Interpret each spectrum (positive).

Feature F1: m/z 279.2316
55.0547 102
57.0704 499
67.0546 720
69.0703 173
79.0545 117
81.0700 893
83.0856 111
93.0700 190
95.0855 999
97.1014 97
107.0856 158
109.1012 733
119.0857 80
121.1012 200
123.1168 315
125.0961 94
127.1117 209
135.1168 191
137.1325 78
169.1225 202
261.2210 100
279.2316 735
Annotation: Ion formula C18H31O2+; adduct and structure open. Confidence 1.00. Eluted at 7.8 min.
Peak assignments: 55.0547 = C4H7+; 57.0704 = C4H9+; 67.0546 = C5H7+; 69.0703 = C5H9+; 79.0545 = C6H7+; 81.0700 = C6H9+; 83.0856 = C6H11+; 93.0700 = C7H9+; 95.0855 = C7H11+; 97.1014 = C7H13+; 107.0856 = C8H11+; 109.1012 = C8H13+; 119.0857 = C9H11+; 121.1012 = C9H13+; 123.1168 = C9H15+; 125.0961 = C8H13O+; 127.1117 = C8H15O+; 135.1168 = C10H15+; 137.1325 = C10H17+; 169.1225 = C10H17O2+; 261.2210 = C18H29O+ (H2O lost); 279.2316 = C18H31O2+ (precursor)

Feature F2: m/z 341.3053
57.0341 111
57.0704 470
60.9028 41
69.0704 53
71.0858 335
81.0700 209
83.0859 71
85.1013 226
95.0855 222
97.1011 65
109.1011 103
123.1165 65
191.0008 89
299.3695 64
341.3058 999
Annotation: Ion formula C21H41O3+; adduct and structure open. Likely class: Glycerolipids. Confidence 1.00. Eluted at 8.4 min.
Peak assignments: 57.0341 = C3H5O+; 57.0704 = C4H9+; 69.0704 = C5H9+; 71.0858 = C5H11+; 81.0700 = C6H9+; 83.0859 = C6H11+; 85.1013 = C6H13+; 95.0855 = C7H11+; 97.1011 = C7H13+; 109.1011 = C8H13+; 123.1165 = C9H15+; 341.3058 = C21H41O3+ (precursor)

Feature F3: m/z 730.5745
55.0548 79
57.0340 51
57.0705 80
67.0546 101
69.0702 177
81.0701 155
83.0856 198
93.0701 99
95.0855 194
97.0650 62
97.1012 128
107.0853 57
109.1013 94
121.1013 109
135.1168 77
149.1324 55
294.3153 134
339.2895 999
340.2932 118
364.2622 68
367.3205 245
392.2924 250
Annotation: Ion formula C41H81NO7P+; adduct and structure open. Confidence 1.00. Eluted at 9.0 min.
Peak assignments: 55.0548 = C4H7+; 57.0340 = C3H5O+; 57.0705 = C4H9+; 67.0546 = C5H7+; 69.0702 = C5H9+; 81.0701 = C6H9+; 83.0856 = C6H11+; 93.0701 = C7H9+; 95.0855 = C7H11+; 97.0650 = C6H9O+; 97.1012 = C7H13+; 107.0853 = C8H11+; 109.1013 = C8H13+; 121.1013 = C9H13+; 135.1168 = C10H15+; 149.1324 = C11H17+; 294.3153 = C20H40N+; 339.2895 = C21H39O3+; 364.2622 = C18H39NO4P+; 367.3205 = C23H43O3+; 392.2924 = C20H43NO4P+

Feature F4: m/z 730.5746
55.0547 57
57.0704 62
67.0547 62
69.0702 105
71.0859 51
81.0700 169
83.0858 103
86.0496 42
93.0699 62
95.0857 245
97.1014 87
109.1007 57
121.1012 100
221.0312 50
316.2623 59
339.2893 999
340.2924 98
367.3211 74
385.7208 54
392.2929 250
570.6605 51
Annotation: Ion formula C41H81NO7P+; adduct and structure open. Confidence 1.00. Eluted at 9.5 min.
Peak assignments: 55.0547 = C4H7+; 57.0704 = C4H9+; 67.0547 = C5H7+; 69.0702 = C5H9+; 71.0859 = C5H11+; 81.0700 = C6H9+; 83.0858 = C6H11+; 93.0699 = C7H9+; 95.0857 = C7H11+; 97.1014 = C7H13+; 109.1007 = C8H13+; 121.1012 = C9H13+; 339.2893 = C21H39O3+; 367.3211 = C23H43O3+; 392.2929 = C20H43NO4P+

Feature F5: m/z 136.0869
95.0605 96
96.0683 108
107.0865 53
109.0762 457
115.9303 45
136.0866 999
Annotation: Ion formula C7H10N3+; adduct and structure open. Confidence 1.00. Eluted at 10.5 min.
Peak assignments: 95.0605 = C5H7N2+ (C2H3N lost); 109.0762 = C6H9N2+ (HCN lost); 136.0866 = C7H10N3+ (precursor)

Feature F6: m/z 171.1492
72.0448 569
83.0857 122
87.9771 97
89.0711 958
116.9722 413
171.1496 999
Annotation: Likely formula C9H18N2O ([M+H]+, ion C9H19N2O+). Confidence 0.96. Eluted at 10.8 min.
Peak assignments: 72.0448 = C3H6NO+ (C6H13N lost); 83.0857 = C6H11+ (C3H8N2O lost); 89.0711 = C3H9N2O+ (C6H10 lost); 171.1496 = C9H19N2O+ (precursor)
Candidates for C9H18N2O [M+H]+, with the chance of each: 3-Cyclohexyl-1,1-dimethylurea, CN(C)C(=O)NC1CCCCC1 (0.24); other (0.76)

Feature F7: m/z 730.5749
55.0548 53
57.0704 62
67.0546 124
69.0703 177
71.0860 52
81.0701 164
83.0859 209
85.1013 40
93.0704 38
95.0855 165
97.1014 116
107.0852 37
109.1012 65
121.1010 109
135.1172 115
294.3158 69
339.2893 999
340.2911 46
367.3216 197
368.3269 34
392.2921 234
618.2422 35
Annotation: Ion formula C41H81NO7P+; adduct and structure open. Confidence 1.00. Eluted at 11.7 min.
Peak assignments: 55.0548 = C4H7+; 57.0704 = C4H9+; 67.0546 = C5H7+; 69.0703 = C5H9+; 71.0860 = C5H11+; 81.0701 = C6H9+; 83.0859 = C6H11+; 85.1013 = C6H13+; 95.0855 = C7H11+; 97.1014 = C7H13+; 109.1012 = C8H13+; 121.1010 = C9H13+; 135.1172 = C10H15+; 294.3158 = C20H40N+; 339.2893 = C21H39O3+; 367.3216 = C23H43O3+; 392.2921 = C20H43NO4P+

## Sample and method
Organism: Mus musculus
Instrument: Q Exactive
Preparation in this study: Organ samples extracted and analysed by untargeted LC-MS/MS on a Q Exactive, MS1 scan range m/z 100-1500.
Run details: material: heart; sex: female
Dataset: ABX 3D Mouse Plates 22-28
